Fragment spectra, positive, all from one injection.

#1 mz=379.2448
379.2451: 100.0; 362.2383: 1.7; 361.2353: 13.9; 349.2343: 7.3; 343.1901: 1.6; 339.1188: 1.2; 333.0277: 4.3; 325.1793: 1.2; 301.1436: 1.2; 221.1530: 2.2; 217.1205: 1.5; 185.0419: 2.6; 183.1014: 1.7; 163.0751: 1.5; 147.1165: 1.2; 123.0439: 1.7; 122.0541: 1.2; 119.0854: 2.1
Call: Ion C20H36NaO5+, likely [M+Na]+ of C20H36O5; structure open. Elutes at 4.5 min.

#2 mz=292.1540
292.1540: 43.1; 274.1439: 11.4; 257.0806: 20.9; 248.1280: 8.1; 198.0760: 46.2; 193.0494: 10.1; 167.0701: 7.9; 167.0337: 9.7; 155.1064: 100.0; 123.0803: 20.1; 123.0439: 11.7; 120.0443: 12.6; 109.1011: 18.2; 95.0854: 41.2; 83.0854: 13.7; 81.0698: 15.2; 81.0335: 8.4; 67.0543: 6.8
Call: Ion C16H22NO4+, likely [M+H]+ of C16H21NO4; structure open. Elutes at 4.5 min.

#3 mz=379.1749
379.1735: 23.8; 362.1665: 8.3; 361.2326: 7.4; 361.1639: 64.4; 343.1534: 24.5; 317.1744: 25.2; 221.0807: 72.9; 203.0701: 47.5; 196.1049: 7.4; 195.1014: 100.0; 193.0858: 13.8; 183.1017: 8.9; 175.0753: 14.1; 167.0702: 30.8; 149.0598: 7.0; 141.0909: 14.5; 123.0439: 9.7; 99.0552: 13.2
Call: Ion C20H27O7+, likely [M+H]+ of C20H26O7; structure open. Elutes at 4.5 min.

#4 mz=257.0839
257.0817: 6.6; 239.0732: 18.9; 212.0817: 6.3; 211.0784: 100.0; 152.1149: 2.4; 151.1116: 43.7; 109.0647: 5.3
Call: Ion C12H17O4S+, likely [M+H]+ of C12H16O4S; structure open. Elutes at 4.7 min.

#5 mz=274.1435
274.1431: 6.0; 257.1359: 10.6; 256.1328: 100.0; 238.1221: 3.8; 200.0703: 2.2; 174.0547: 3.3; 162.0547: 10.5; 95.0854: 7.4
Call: Ion C16H20NO3+, likely [M+H]+ of C16H19NO3; structure open. Elutes at 4.8 min.

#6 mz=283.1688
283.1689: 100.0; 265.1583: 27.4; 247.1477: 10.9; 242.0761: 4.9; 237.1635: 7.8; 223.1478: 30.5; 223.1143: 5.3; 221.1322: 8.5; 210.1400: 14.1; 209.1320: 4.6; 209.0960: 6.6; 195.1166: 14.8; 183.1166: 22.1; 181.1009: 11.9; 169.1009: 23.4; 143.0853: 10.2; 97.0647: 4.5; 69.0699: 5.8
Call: Composition C19H23O2+; not identified further. Elutes at 4.8 min.

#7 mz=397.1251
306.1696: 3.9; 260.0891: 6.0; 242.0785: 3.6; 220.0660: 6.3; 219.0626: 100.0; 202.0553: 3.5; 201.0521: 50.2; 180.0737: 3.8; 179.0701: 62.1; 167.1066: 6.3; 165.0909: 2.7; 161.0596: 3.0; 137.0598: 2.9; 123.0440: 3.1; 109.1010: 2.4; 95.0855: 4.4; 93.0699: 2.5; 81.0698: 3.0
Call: Ion C20H22NaO7+, likely [M+Na]+ of C20H22O7; structure open. Elutes at 5.0 min.

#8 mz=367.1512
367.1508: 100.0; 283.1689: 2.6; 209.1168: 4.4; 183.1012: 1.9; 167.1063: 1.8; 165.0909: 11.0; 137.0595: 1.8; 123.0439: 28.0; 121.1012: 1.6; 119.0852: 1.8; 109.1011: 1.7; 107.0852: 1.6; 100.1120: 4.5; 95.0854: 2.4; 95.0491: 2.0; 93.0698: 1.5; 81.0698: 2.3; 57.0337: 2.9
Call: Ion C20H24NaO5+, likely [M+Na]+ of C20H24O5; structure open. Elutes at 5.1 min.

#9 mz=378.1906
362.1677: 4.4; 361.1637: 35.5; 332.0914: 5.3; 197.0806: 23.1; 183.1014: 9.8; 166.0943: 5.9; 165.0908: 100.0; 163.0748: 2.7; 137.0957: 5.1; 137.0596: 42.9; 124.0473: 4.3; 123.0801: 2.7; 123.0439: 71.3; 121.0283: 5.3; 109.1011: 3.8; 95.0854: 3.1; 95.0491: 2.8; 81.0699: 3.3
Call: Ion C20H28NO6+, likely [M+NH4]+ of C20H24O6; structure open. Elutes at 5.2 min.

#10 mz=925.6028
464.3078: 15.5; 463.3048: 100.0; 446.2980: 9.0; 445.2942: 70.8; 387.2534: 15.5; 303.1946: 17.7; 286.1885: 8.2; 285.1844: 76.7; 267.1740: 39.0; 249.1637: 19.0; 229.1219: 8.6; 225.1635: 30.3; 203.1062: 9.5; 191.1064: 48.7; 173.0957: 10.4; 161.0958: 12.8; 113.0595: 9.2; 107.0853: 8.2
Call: Composition C54H85O12+; not identified further. Elutes at 5.4 min.

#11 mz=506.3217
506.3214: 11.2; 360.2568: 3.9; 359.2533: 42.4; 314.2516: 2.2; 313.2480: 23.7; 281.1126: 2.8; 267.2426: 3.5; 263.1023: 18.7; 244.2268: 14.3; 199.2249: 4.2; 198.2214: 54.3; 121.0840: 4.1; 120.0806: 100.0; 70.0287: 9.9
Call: Ion C27H44N3O6+, likely [M+H]+ of C27H43N3O6; structure open. Likely class: Carboxylic acids and derivatives. Elutes at 5.6 min.

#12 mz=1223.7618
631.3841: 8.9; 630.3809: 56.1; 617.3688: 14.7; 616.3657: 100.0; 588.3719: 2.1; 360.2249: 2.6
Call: Unassigned. Elutes at 5.7 min.

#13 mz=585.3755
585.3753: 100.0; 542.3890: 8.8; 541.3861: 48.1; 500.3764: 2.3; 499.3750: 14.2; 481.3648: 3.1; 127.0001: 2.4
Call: Ion C33H54NaO7+, likely [M+Na]+ of C33H54O7; structure open. Elutes at 6.1 min.

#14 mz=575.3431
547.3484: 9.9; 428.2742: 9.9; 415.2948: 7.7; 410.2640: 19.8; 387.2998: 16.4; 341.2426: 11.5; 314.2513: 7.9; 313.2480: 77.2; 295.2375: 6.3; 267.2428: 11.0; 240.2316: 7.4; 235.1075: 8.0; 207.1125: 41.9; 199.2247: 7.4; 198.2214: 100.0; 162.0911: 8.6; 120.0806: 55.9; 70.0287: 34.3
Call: Ion C30H47N4O7+, likely [M+H]+ of C30H46N4O7; structure open. Likely class: Carboxylic acids and derivatives. Elutes at 6.2 min.

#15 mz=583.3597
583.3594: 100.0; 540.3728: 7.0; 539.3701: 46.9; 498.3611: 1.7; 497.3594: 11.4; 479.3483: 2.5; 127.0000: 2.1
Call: Ion C33H52NaO7+, likely [M+Na]+ of C33H52O7; structure open. Elutes at 6.5 min.

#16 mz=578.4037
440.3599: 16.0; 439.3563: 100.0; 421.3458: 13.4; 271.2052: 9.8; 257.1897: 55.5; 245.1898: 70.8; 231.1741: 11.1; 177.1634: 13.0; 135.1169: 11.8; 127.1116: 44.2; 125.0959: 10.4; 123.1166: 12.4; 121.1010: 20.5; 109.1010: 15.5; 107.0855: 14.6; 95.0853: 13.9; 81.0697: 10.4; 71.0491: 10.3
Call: Composition C33H56NO7+; not identified further. Elutes at 6.5 min.

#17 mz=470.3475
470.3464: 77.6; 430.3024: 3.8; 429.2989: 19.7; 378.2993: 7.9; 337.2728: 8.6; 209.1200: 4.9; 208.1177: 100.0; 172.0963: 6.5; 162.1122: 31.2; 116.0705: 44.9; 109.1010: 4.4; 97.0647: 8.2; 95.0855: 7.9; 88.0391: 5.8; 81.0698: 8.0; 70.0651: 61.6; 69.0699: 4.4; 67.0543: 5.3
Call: Composition C26H48NO6+; not identified further. Elutes at 6.5 min.

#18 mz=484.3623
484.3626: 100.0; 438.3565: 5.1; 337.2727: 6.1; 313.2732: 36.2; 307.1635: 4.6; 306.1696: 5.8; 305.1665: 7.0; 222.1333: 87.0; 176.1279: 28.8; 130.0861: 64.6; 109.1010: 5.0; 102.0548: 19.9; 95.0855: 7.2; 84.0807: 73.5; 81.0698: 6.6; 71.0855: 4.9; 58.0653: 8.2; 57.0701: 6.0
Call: Ion C27H50NO6+, likely [M+H]+ of C27H49NO6; structure open. Elutes at 6.6 min.

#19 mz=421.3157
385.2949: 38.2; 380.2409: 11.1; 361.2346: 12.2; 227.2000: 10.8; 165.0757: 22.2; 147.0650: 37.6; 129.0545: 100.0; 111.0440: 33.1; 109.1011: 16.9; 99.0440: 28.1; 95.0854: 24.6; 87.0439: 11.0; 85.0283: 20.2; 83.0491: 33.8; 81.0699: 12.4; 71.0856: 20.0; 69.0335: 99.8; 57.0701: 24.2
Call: Ion C22H45O7+, likely [M+H]+ of C22H44O7; structure open. Likely class: Fatty Acyls. Elutes at 7.0 min.
Chance of each structure for C22H44O7 [M+H]+: 2,3,4,5,6-pentahydroxyhexyl hexadecanoate, CCCCCCCCCCCCCCCC(=O)OCC(O)C(O)C(O)C(O)CO (19%); CCCCCCCCCCCCCCCC(=O)OC(C(O)CO)C(O)C(O)CO (11%); not listed (70%)

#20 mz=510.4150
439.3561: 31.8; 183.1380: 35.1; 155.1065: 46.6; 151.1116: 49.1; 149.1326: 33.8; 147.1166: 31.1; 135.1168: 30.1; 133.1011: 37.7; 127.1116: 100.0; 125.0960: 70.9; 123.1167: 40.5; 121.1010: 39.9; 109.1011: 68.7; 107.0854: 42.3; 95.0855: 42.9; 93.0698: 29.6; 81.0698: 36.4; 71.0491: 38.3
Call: Composition C30H56NO5+; not identified further. Elutes at 7.2 min.

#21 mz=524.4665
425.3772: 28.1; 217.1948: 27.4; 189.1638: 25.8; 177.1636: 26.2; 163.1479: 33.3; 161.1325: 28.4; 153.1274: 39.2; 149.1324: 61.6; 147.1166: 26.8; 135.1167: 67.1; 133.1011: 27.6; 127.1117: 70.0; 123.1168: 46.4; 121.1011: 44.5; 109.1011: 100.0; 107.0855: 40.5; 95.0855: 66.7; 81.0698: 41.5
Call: Ion formula probably C32H62NO4+. Elutes at 7.3 min.

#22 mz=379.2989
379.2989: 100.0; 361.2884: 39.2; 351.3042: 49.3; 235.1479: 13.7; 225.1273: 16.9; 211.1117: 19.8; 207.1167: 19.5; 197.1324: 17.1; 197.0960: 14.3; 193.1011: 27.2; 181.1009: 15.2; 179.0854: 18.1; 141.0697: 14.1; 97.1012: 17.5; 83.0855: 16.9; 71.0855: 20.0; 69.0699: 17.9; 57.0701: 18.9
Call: Composition C27H39O+; not identified further. Elutes at 7.4 min.

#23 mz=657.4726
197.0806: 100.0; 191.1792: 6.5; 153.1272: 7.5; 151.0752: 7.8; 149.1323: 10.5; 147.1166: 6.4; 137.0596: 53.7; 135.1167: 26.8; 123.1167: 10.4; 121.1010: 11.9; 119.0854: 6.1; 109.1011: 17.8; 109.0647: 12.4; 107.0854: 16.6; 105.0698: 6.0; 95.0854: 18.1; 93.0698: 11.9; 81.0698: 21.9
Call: Formula C40H64O7 ([M+H]+), rings plus double bonds: 9. No structure assigned. Elutes at 7.4 min.

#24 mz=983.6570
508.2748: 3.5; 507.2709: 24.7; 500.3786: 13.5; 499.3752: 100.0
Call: Unknown. Elutes at 7.7 min.

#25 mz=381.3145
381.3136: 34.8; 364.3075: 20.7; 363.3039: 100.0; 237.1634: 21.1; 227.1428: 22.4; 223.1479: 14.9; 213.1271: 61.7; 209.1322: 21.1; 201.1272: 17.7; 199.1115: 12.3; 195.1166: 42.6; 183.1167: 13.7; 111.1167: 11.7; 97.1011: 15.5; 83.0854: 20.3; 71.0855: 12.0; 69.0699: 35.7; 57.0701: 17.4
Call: Composition C27H41O+; not identified further. Elutes at 8.2 min.

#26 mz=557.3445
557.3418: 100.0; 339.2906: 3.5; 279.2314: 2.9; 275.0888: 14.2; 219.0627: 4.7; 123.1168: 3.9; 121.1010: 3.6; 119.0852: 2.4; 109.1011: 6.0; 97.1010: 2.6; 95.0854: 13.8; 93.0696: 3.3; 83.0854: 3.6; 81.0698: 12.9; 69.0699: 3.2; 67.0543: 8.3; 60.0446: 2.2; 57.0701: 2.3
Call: Ion C31H50NaO7+, likely [M+Na]+ of C31H50O7; structure open. Elutes at 8.6 min.

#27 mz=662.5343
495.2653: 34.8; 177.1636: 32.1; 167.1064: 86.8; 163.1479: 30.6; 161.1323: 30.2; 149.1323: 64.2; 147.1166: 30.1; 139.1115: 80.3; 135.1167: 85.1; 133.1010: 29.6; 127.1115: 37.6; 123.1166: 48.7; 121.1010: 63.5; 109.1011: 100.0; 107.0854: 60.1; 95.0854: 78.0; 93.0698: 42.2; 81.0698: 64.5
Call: Ion C40H72NO6+, likely [M+NH4]+ of C40H68O6; structure open. Elutes at 8.6 min.

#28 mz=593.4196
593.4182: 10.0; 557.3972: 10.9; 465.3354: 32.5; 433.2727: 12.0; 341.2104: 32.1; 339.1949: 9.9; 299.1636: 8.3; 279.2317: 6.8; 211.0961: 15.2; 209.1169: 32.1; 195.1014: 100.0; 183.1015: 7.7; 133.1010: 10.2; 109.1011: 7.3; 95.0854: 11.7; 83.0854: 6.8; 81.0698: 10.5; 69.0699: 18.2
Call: Ion formula probably C38H57O5+. Elutes at 8.9 min.

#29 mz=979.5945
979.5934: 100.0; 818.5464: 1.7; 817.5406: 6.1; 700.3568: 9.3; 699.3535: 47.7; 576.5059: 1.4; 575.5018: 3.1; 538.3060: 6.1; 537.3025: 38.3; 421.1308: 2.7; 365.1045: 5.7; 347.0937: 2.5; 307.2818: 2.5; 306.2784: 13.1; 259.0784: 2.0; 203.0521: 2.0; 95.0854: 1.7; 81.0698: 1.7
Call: Not annotated. Elutes at 9.0 min.

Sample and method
Organism: Alternaria
Instrument: Q Exactive
Time: 3 weeks
Extract: ethyl acetate
Method: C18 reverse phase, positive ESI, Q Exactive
Material: fungal culture extract
Project: Chemical and Genetic Fungal Diversity
